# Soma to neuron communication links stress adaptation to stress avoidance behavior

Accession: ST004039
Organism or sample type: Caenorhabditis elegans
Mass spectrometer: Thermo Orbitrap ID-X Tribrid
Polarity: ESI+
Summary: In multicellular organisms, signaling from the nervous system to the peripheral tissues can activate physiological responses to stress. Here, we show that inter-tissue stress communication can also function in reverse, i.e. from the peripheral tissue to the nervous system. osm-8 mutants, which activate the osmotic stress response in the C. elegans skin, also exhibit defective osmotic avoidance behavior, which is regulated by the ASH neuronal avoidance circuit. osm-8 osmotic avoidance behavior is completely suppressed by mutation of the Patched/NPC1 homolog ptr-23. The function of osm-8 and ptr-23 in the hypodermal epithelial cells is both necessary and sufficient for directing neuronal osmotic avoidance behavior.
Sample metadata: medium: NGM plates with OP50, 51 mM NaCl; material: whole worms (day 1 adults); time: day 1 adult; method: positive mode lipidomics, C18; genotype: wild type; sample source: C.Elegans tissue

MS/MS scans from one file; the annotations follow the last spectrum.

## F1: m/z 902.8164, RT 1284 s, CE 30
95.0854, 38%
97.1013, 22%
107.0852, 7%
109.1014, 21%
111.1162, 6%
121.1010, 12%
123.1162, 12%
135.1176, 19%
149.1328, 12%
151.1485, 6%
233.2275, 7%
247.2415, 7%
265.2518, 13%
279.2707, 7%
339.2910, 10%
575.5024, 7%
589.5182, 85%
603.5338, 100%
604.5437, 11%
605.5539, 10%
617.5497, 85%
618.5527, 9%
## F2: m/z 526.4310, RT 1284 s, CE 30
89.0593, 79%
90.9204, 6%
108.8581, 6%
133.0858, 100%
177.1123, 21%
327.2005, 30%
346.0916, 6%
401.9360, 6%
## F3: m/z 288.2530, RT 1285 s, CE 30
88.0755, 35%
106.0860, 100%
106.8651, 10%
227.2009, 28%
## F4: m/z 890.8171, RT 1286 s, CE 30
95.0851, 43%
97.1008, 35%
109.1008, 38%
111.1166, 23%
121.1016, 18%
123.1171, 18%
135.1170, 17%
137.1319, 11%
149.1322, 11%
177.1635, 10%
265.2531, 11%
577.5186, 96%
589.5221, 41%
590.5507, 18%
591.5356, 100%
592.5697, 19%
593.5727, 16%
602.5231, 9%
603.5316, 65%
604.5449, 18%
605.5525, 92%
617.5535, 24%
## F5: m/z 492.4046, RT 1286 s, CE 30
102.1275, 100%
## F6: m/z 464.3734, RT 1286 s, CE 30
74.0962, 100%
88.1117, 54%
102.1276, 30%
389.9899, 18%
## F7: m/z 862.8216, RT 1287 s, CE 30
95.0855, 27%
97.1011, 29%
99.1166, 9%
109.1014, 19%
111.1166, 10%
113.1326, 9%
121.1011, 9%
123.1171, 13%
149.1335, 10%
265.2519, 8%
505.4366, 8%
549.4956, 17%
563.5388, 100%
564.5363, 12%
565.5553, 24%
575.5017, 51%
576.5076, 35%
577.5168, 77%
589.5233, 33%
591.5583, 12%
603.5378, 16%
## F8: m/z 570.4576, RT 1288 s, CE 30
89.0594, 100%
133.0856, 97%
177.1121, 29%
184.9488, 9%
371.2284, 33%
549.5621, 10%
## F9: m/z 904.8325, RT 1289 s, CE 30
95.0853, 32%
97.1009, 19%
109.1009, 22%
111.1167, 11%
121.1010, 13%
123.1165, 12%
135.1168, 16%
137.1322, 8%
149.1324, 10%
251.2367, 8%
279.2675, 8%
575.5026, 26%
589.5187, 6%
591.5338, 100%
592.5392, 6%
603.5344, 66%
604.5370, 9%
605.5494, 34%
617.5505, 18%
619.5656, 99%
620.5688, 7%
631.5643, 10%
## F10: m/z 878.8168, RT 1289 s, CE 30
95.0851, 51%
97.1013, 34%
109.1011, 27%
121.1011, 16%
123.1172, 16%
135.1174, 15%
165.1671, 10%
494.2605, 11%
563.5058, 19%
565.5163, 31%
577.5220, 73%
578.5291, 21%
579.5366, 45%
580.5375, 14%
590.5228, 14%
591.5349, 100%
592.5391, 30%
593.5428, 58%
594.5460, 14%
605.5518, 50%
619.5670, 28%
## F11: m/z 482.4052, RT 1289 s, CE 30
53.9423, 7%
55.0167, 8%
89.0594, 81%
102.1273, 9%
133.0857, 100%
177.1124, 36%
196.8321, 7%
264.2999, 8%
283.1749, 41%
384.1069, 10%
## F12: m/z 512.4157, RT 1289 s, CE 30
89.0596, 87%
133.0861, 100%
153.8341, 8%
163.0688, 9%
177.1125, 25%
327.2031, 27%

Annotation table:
F1 (902.8164): triacylglycerol; TG 54:3; C57H104O6; [M+NH4]+.
Peaks: 617.5497 C40H73O4+ | 603.5338 C39H71O4+ | 589.5182 C38H69O4+ | 575.5024 C37H67O4+ | 265.2518 C18H33O+ | 247.2415 C18H31+ | 151.1485 C11H19+ | 149.1328 C11H17+ | 123.1162 C9H15+ | 121.1010 C9H13+ | 111.1162 C8H15+ | 109.1014 C8H13+ | 107.0852 C8H11+ | 97.1013 C7H13+ | 95.0854 C7H11+
F2 (526.4310): C27H60NO8+; most likely C27H56O8 as [M+NH4]+. No structure assigned. Class: Organooxygen compounds. Estimated probability 0.97.
Peaks: 327.2005 C14H31O8+ (loss of C13H29N)
Ranked candidates for C27H56O8 [M+NH4]+: CCCCCCCCCCCCCOCCOCCOCCOCCOCCOCCOCCO: 19% | CCCCCCCCCCCC(C)OCCOCCOCCOCCOCCOCCOCCO (in silico): 10% | not listed: 71%
F3 (288.2530): Lauryl diethanolamide, CCCCCCCCCCCC(=O)N(CCO)CCO or a close isomer (C16H33NO3, [M+H]+).
Peaks: 227.2009 C14H27O2+ (loss of C2H7NO) | 106.0860 C4H12NO2+ (loss of C12H22O) | 88.0755 C4H10NO+
Ranked candidates for C16H33NO3 [M+H]+: Lauryl diethanolamide, CCCCCCCCCCCC(=O)N(CCO)CCO: 16% | not listed: 84%
F4 (890.8171): Level 3: TG 53:2 | C56H104O6 | [M+NH4]+.
Peaks: 590.5507 C38H72NO3+ | 577.5186 C37H69O4+ | 177.1635 C13H21+ | 149.1322 C11H17+ | 137.1319 C10H17+ | 135.1170 C10H15+ | 123.1171 C9H15+ | 121.1016 C9H13+ | 111.1166 C8H15+ | 109.1008 C8H13+ | 97.1008 C7H13+ | 95.0851 C7H11+
F5 (492.4046): Tentative composition C30H54NO4+. Estimated probability 0.72.
Peaks: 102.1275 C6H16N+
F6 (464.3734): The ion is C28H50NO4+.
Peaks: 102.1276 C6H16N+ | 88.1117 C5H14N+ | 74.0962 C4H12N+
F7 (862.8216): Tentative composition C55H108NO5+.
Peaks: 577.5168 C37H69O4+ | 565.5553 C37H73O3+ | 563.5388 C37H71O3+ | 265.2519 C18H33O+ | 123.1171 C9H15+ | 121.1011 C9H13+ | 113.1326 C8H17+ | 111.1166 C8H15+ | 109.1014 C8H13+ | 99.1166 C7H15+ | 97.1011 C7H13+ | 95.0855 C7H11+
F8 (570.4576): C29H64NO9+; most likely C29H60O9 as [M+NH4]+. No structure assigned. Estimated probability 0.95.
Peaks: 177.1121 C8H17O4+ | 133.0856 C6H13O3+ | 89.0594 C4H9O2+
Ranked candidates for C29H60O9 [M+NH4]+: CCCCCCCCCCCC(C)OCCOCCOCCOCCOCCOCCOCCOCCO: 26% | CCCCCCCCCCCCCOCCOCCOCCOCCOCCOCCOCCOCCO: 14% | CCCCCCCCCCC(CC)OCCOCCOCCOCCOCCOCCOCCOCCO (in silico): 4% | CCCCCCC(CCCCCC)OCCOCCOCCOCCOCCOCCOCCOCCO (in silico): 3% | not listed: 53%
F9 (904.8325): Lipid: TG 54:2 (C57H106O6, [M+NH4]+). Sum composition; the individual chains are not resolved.
Peaks: 631.5643 C41H75O4+ | 619.5656 C40H75O4+ | 617.5505 C40H73O4+ | 605.5494 C39H73O4+ | 603.5344 C39H71O4+ | 591.5338 C38H71O4+ | 589.5187 C38H69O4+ | 575.5026 C37H67O4+ | 279.2675 C19H35O+ | 251.2367 C17H31O+ | 149.1324 C11H17+ | 137.1322 C10H17+ | 135.1168 C10H15+ | 123.1165 C9H15+ | 121.1010 C9H13+ | 111.1167 C8H15+ | 109.1009 C8H13+ | 97.1009 C7H13+ | 95.0853 C7H11+
F10 (878.8168): Lipid: TG 52:1 (C55H104O6, [M+NH4]+).
Peaks: 591.5349 C38H71O4+ | 565.5163 C36H69O4+ | 135.1174 C10H15+ | 123.1172 C9H15+ | 121.1011 C9H13+ | 109.1011 C8H13+ | 97.1013 C7H13+ | 95.0851 C7H11+
F11 (482.4052): C25H56NO7+; most likely C25H52O7 as [M+NH4]+. No structure assigned.
Peaks: 283.1749 C12H27O7+ (loss of C13H29N)
Ranked candidates for C25H52O7 [M+NH4]+: CCCCCCCCCCCCCOCCOCCOCCOCCOCCOCCO: 28% | CCCCCCCCCCCC(C)OCCOCCOCCOCCOCCOCCO (in silico): 6% | not listed: 66%
F12 (512.4157): C26H58NO8+; most likely C26H54O8 as [M+NH4]+. No structure assigned. Class: Organooxygen compounds.
Peaks: 177.1125 C8H17O4+ | 133.0861 C6H13O3+ | 89.0596 C4H9O2+
Ranked candidates for C26H54O8 [M+NH4]+: Dodecylheptaglycol, CCCCCCCCCCCCOCCOCCOCCOCCOCCOCCOCCO: 30% | CCCCCCCCCCC(C)OCCOCCOCCOCCOCCOCCOCCO (in silico): 5% | not listed: 65%
